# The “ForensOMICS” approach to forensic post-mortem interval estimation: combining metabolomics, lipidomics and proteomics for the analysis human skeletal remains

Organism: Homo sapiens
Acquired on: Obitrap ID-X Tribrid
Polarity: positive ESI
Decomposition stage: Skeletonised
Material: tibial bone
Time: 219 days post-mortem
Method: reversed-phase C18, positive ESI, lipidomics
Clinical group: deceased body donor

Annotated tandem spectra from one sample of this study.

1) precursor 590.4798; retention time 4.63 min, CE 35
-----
[101.0781,8],
[123.0368,8],
[124.0060,26] (C2H6NO3S+),
[179.0831,9],
[186.1044,8],
[198.1142,8],
[225.9845,8],
[334.2403,66] (C17H36NO3S+),
[348.2567,9] (C18H38NO3S+),
[352.2511,100] (C17H38NO4S+),
[366.2675,16] (C18H40NO4S+),
[572.4704,22] (C33H66NO4S+ (H2O lost)),
[581.1021,9],
[590.4820,14] (precursor)
-----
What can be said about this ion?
C33H68NO5S+; most likely C33H67NO5S as [M+H]+. No structure assigned. Likely class: Fatty Acyls.
Structure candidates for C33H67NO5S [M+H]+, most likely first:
2-(hexadecanoylamino)-3-hydroxyheptadecane-1-sulfonic acid, CCCCCCCCCCCCCCCC(=O)NC(CS(=O)(=O)O)C(O)CCCCCCCCCCCCCC: 46%
CC(C)CCCCCCCCCCCCC(=O)NC(CS(=O)(=O)O)C(O)CCCCCCCCCCCC(C)C (in silico): 4%
other: 50%

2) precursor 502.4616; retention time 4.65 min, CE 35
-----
[74.0961,5] (C4H12N+),
[165.0907,100] (C10H13O2+),
[205.1221,2],
[376.4028,2],
[429.3723,3]
-----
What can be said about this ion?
Formula only (level 4): C33H59NO2, [M+H]+.

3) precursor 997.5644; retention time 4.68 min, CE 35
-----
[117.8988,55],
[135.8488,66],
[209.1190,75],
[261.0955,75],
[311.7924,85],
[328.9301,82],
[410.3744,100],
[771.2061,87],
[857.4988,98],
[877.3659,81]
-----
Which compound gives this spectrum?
No annotation.

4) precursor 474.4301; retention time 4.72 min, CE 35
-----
[165.0907,100] (C10H13O2+),
[205.1219,3],
[429.3726,3]
-----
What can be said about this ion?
Ion formula probably C31H56NO2+.

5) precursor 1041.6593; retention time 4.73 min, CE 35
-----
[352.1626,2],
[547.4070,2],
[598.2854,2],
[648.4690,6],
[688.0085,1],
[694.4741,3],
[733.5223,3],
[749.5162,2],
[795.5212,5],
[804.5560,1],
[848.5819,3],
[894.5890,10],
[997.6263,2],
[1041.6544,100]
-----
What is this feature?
No confident match or formula.
